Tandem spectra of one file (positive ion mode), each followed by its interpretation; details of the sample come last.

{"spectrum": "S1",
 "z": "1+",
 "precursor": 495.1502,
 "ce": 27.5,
 "peak_list": [[163.039, 100, "C9H7O3+"], [247.097, 18, "C14H15O4+"], [421.056, 6], [119.049, 6, "C8H7O+"], [107.050, 6, "C7H7O+"]]}
The ion is C23H27O12+.

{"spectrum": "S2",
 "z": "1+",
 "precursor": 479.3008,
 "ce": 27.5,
 "peak_list": [[81.071, 100, "C6H9+"], [67.055, 52, "C5H7+"], [147.117, 50, "C11H15+"], [479.301, 49, "C27H43O7+ (precursor)"], [93.070, 39, "C7H9+"], [267.159, 34, "C15H23O4+"], [79.055, 34, "C6H7+"], [91.055, 28, "C7H7+"], [105.070, 28, "C8H9+"], [165.128, 27, "C11H17O+"], [95.086, 25, "C7H11+"], [123.117, 25, "C9H15+"], [121.101, 25, "C9H13+"], [107.086, 24, "C8H11+"], [69.071, 23, "C5H9+"], [119.086, 22, "C9H11+"], [55.055, 19, "C4H7+"], [149.133, 18, "C11H17+"], [83.086, 13, "C6H11+"], [97.065, 9, "C6H9O+"], [195.138, 9, "C12H19O2+"], [83.050, 7, "C5H7O+"], [85.065, 7, "C5H9O+"], [159.117, 7, "C12H15+"], [117.070, 6, "C9H9+"], [57.034, 5, "C3H5O+"], [229.144, 5, "C12H21O4+"], [95.050, 5, "C6H7O+"], [111.081, 5, "C7H11O+"], [131.086, 5, "C10H11+"], [133.101, 5, "C10H13+"], [183.138, 5, "C11H19O2+"], [135.117, 4, "C10H15+"], [53.039, 4, "C4H5+"], [177.128, 4, "C12H17O+"]]}
The ion is C27H43O7+.

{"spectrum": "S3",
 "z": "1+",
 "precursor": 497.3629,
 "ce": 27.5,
 "peak_list": [[497.362, 100, "C32H49O4+ (precursor)"], [189.164, 92, "C14H21+"], [479.352, 85, "C32H47O3+ (H2O lost)"], [95.086, 64, "C7H11+"], [119.086, 64, "C9H11+"], [81.071, 56, "C6H9+"], [107.086, 44, "C8H11+"], [147.117, 41, "C11H15+"], [55.055, 40, "C4H7+"], [215.143, 40, "C15H19O+"], [69.071, 40, "C5H9+"], [57.071, 38, "C4H9+"], [105.070, 38, "C8H9+"], [121.101, 38, "C9H13+"], [133.101, 37, "C10H13+"], [67.055, 35, "C5H7+"], [83.086, 35, "C6H11+"], [93.071, 33, "C7H9+"], [439.320, 32, "C29H43O3+ (C3H6O lost)"], [149.133, 32, "C11H17+"], [109.102, 31, "C8H13+"], [145.101, 30, "C11H13+"], [71.087, 26, "C5H11+"], [135.117, 26, "C10H15+"], [175.112, 24, "C12H15O+"], [187.148, 23, "C14H19+"], [79.055, 22, "C6H7+"], [91.055, 20, "C7H7+"], [233.155, 20, "C15H21O2+"], [241.180, 19, "C14H25O3+"], [197.133, 15, "C15H17+"], [131.086, 14, "C10H11+"], [159.117, 14, "C12H15+"], [85.102, 13, "C6H13+"], [97.102, 13, "C7H13+"], [135.081, 13, "C9H11O+"]]}
The ion is C32H49O4+. Class: Prenol lipids.

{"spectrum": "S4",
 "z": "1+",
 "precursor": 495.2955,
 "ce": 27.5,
 "peak_list": [[81.071, 100, "C6H9+"], [147.117, 78, "C11H15+"], [267.159, 52, "C15H23O4+"], [165.128, 40, "C11H17O+"], [105.070, 38, "C8H9+"], [119.086, 34, "C9H11+"], [123.117, 33, "C9H15+"], [67.055, 30, "C5H7+"], [91.055, 29, "C7H7+"], [495.295, 26, "C27H43O8+ (precursor)"], [121.102, 24, "C9H13+"], [79.055, 20, "C6H7+"], [95.086, 18, "C7H11+"], [69.071, 16, "C5H9+"], [55.055, 14, "C4H7+"], [93.071, 13, "C7H9+"], [107.086, 10, "C8H11+"], [83.086, 9, "C6H11+"], [83.050, 8, "C5H7O+"], [97.065, 7, "C6H9O+"], [477.284, 7, "C27H41O7+ (H2O lost)"], [229.143, 7, "C12H21O4+"], [85.066, 6, "C5H9O+"], [109.065, 5, "C7H9O+"], [71.050, 4, "C4H7O+"], [183.138, 4, "C11H19O2+"]]}
The ion is C27H43O8+.

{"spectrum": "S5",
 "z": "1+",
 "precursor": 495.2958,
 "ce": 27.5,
 "peak_list": [[81.071, 100, "C6H9+"], [147.117, 72, "C11H15+"], [267.159, 44, "C15H23O4+"], [105.070, 42, "C8H9+"], [165.128, 37, "C11H17O+"], [119.086, 34, "C9H11+"], [67.055, 32, "C5H7+"], [123.117, 32, "C9H15+"], [91.055, 30, "C7H7+"], [79.055, 26, "C6H7+"], [121.102, 25, "C9H13+"], [495.298, 24, "C27H43O8+ (precursor)"], [95.086, 23, "C7H11+"], [93.071, 20, "C7H9+"], [69.071, 17, "C5H9+"], [107.086, 17, "C8H11+"], [55.055, 15, "C4H7+"], [477.287, 9, "C27H41O7+ (H2O lost)"], [229.143, 8, "C12H21O4+"], [83.086, 8, "C6H11+"], [109.065, 7, "C7H9O+"], [83.050, 7, "C5H7O+"], [85.066, 7, "C5H9O+"], [123.081, 5, "C8H11O+"], [97.065, 5, "C6H9O+"], [131.086, 5, "C10H11+"], [145.101, 4, "C11H13+"], [69.034, 4, "C4H5O+"], [57.034, 4, "C3H5O+"], [70.066, 4], [133.101, 4, "C10H13+"]]}
The ion is C27H43O8+.

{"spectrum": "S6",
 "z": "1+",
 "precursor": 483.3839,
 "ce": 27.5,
 "peak_list": [[133.101, 100, "C10H13+"], [483.384, 92, "C32H51O3+ (precursor)"], [191.180, 51, "C14H23+"], [95.086, 42, "C7H11+"], [121.101, 40, "C9H13+"], [119.086, 36, "C9H11+"], [107.086, 36, "C8H11+"], [135.117, 35, "C10H15+"], [159.117, 34, "C12H15+"], [109.102, 32, "C8H13+"], [81.071, 28, "C6H9+"], [105.070, 26, "C8H9+"], [93.071, 23, "C7H9+"], [147.117, 22, "C11H15+"], [173.133, 22, "C13H17+"], [187.148, 20, "C14H19+"], [189.164, 19, "C14H21+"], [203.180, 19, "C15H23+"], [215.180, 18, "C16H23+"], [161.133, 18, "C12H17+"], [145.101, 17, "C11H13+"], [175.148, 17, "C13H19+"], [123.117, 17, "C9H15+"], [201.164, 17, "C15H21+"], [67.055, 15, "C5H7+"], [423.362, 13, "C30H47O+ (C2H4O2 lost)"], [405.352, 13, "C30H45+ (C2H6O3 lost)"], [233.190, 12, "C16H25O+"], [149.133, 12, "C11H17+"], [69.071, 10, "C5H9+"], [177.164, 10, "C13H21+"], [199.148, 9, "C15H19+"], [91.055, 9, "C7H7+"], [131.086, 9, "C10H11+"], [163.148, 9, "C12H19+"], [109.065, 9, "C7H9O+"]]}
C32H51O3+; most likely C32H50O3 as [M+H]+. No structure assigned.

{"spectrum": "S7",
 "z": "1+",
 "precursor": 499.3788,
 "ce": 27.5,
 "peak_list": [[499.379, 100, "C32H51O4+ (precursor)"], [119.086, 64, "C9H11+"], [189.164, 52, "C14H21+"], [95.086, 46, "C7H11+"], [133.101, 39, "C10H13+"], [107.086, 35, "C8H11+"], [191.180, 34, "C14H23+"], [121.102, 32, "C9H13+"], [81.071, 31, "C6H9+"], [135.117, 28, "C10H15+"], [109.102, 26, "C8H13+"], [105.070, 23, "C8H9+"], [147.117, 23, "C11H15+"], [93.071, 22, "C7H9+"], [145.101, 20, "C11H13+"], [159.117, 17, "C12H15+"], [323.274, 17, "C24H35+"], [161.133, 15, "C12H17+"], [421.349, 15, "C30H45O+ (C2H6O3 lost)"], [203.180, 14, "C15H23+"], [149.133, 13, "C11H17+"], [91.055, 12, "C7H7+"], [69.071, 12, "C5H9+"], [173.133, 11, "C13H17+"], [67.055, 10, "C5H7+"], [217.159, 10, "C15H21O+"], [123.117, 9, "C9H15+"], [187.148, 9, "C14H19+"], [439.358, 9, "C30H47O2+ (C2H4O2 lost)"], [481.370, 9, "C32H49O3+ (H2O lost)"], [79.055, 9, "C6H7+"], [157.101, 8, "C12H13+"], [131.086, 8, "C10H11+"], [171.117, 8, "C13H15+"], [163.148, 7, "C12H19+"], [199.148, 7, "C15H19+"]]}
The ion is C32H51O4+.

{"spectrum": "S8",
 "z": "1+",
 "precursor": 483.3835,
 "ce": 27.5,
 "peak_list": [[191.180, 100, "C14H23+"], [95.086, 69, "C7H11+"], [121.101, 57, "C9H13+"], [423.362, 57, "C30H47O+ (C2H4O2 lost)"], [107.086, 55, "C8H11+"], [109.102, 52, "C8H13+"], [119.086, 48, "C9H11+"], [93.070, 44, "C7H9+"], [135.117, 43, "C10H15+"], [81.071, 41, "C6H9+"], [105.070, 35, "C8H9+"], [133.101, 33, "C10H13+"], [189.164, 32, "C14H21+"], [69.071, 31, "C5H9+"], [483.382, 31, "C32H51O3+ (precursor)"], [159.117, 30, "C12H15+"], [147.117, 29, "C11H15+"], [161.133, 28, "C12H17+"], [145.102, 25, "C11H13+"], [99.081, 24, "C6H11O+"], [175.149, 22, "C13H19+"], [123.117, 21, "C9H15+"], [149.133, 20, "C11H17+"], [187.149, 20, "C14H19+"], [55.055, 19, "C4H7+"], [405.352, 19, "C30H45+ (C2H6O3 lost)"], [203.179, 18, "C15H23+"], [67.055, 17, "C5H7+"], [173.133, 16, "C13H17+"], [233.190, 15, "C16H25O+"], [91.055, 15, "C7H7+"], [89.060, 15], [83.086, 14, "C6H11+"], [79.055, 14, "C6H7+"], [201.164, 14, "C15H21+"], [215.179, 13, "C16H23+"]]}
C32H51O3+; most likely C32H50O3 as [M+H]+. No structure assigned. Class: Prenol lipids.

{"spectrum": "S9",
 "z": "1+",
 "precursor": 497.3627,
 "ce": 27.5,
 "peak_list": [[479.352, 100, "C32H47O3+ (H2O lost)"], [95.086, 15, "C7H11+"], [173.133, 14, "C13H17+"], [437.342, 12, "C30H45O2+ (C2H4O2 lost)"], [81.071, 11, "C6H9+"], [497.361, 11, "C32H49O4+ (precursor)"], [133.101, 9, "C10H13+"], [69.071, 7, "C5H9+"], [145.101, 7, "C11H13+"], [119.086, 7, "C9H11+"], [109.102, 7, "C8H13+"], [107.086, 6, "C8H11+"], [159.117, 6, "C12H15+"], [105.070, 6, "C8H9+"], [67.055, 5, "C5H7+"], [93.071, 5, "C7H9+"], [147.117, 5, "C11H15+"], [419.331, 5, "C30H43O+ (C2H6O3 lost)"], [131.086, 5, "C10H11+"], [55.055, 5, "C4H7+"], [121.102, 4, "C9H13+"], [187.148, 4, "C14H19+"]]}
The ion is C32H49O4+.

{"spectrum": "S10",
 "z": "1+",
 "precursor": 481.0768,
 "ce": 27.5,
 "peak_list": [[421.056, 100, "C22H13O9+ (C2H4O2 lost)"], [481.077, 50, "C24H17O11+ (precursor)"], [271.024, 23], [422.062, 9], [319.061, 4, "C19H11O5+"]]}
Precursor ion composition C24H17O11+; no structure assigned.

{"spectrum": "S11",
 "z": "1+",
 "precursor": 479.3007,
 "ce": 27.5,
 "peak_list": [[67.055, 100, "C5H7+"], [81.071, 93, "C6H9+"], [95.086, 78, "C7H11+"], [79.055, 70, "C6H7+"], [93.070, 67, "C7H9+"], [91.055, 66, "C7H7+"], [105.070, 66, "C8H9+"], [69.034, 62, "C4H5O+"], [479.300, 61, "C27H43O7+ (precursor)"], [461.290, 57, "C27H41O6+ (H2O lost)"], [107.086, 50, "C8H11+"], [119.086, 46, "C9H11+"], [81.034, 45, "C5H5O+"], [133.101, 44, "C10H13+"], [145.101, 38, "C11H13+"], [57.034, 37, "C3H5O+"], [85.029, 36, "C4H5O2+"], [121.102, 36, "C9H13+"], [131.086, 35, "C10H11+"], [55.055, 34, "C4H7+"], [307.283, 32], [109.101, 32, "C8H13+"], [127.039, 31, "C6H7O3+"], [369.243, 30, "C24H33O3+"], [117.070, 29, "C9H9+"], [147.117, 28, "C11H15+"], [69.071, 26, "C5H9+"], [97.029, 26, "C5H5O2+"], [159.117, 25, "C12H15+"], [109.029, 25, "C6H5O2+"], [387.254, 24, "C24H35O4+ (C3H8O3 lost)"], [143.086, 23, "C11H11+"], [443.280, 22, "C27H39O5+ (2 H2O lost)"], [157.101, 21, "C12H13+"], [129.070, 20, "C10H9+"], [173.133, 18, "C13H17+"]]}
The ion is C27H43O7+.

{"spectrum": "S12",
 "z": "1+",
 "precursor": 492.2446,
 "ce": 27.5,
 "peak_list": [[227.164, 100, "C13H23O3+"], [151.112, 68, "C10H15O+"], [209.154, 54, "C13H21O2+"], [85.029, 46, "C4H5O2+"], [191.143, 44, "C13H19O+"], [120.081, 35], [86.097, 34], [127.039, 29, "C6H7O3+"], [133.101, 28, "C10H13+"], [69.034, 26, "C4H5O+"], [121.101, 25, "C9H13+"], [72.082, 22], [87.008, 22, "C3H3O3+"], [125.097, 22, "C8H13O+"], [105.070, 21, "C8H9+"], [93.071, 21, "C7H9+"], [81.071, 21, "C6H9+"], [119.086, 20, "C9H11+"], [105.019, 19, "C3H5O4+"], [107.086, 19, "C8H11+"], [147.117, 18, "C11H15+"], [173.133, 16, "C13H17+"], [97.029, 16, "C5H5O2+"], [281.138, 15, "C15H21O5+"], [70.066, 15], [109.029, 15, "C6H5O2+"], [109.065, 14, "C7H9O+"], [95.086, 14, "C7H11+"], [81.034, 14, "C5H5O+"], [91.055, 14, "C7H7+"], [95.050, 13, "C6H7O+"], [145.050, 13, "C6H9O4+"], [99.045, 11, "C5H7O2+"], [67.055, 11, "C5H7+"], [149.133, 11, "C11H17+"], [79.055, 10, "C6H7+"]]}
The ion is C22H38NO11+.

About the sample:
Species named by the depositors: Ficus carica
Instrument: Q Exactive
Title: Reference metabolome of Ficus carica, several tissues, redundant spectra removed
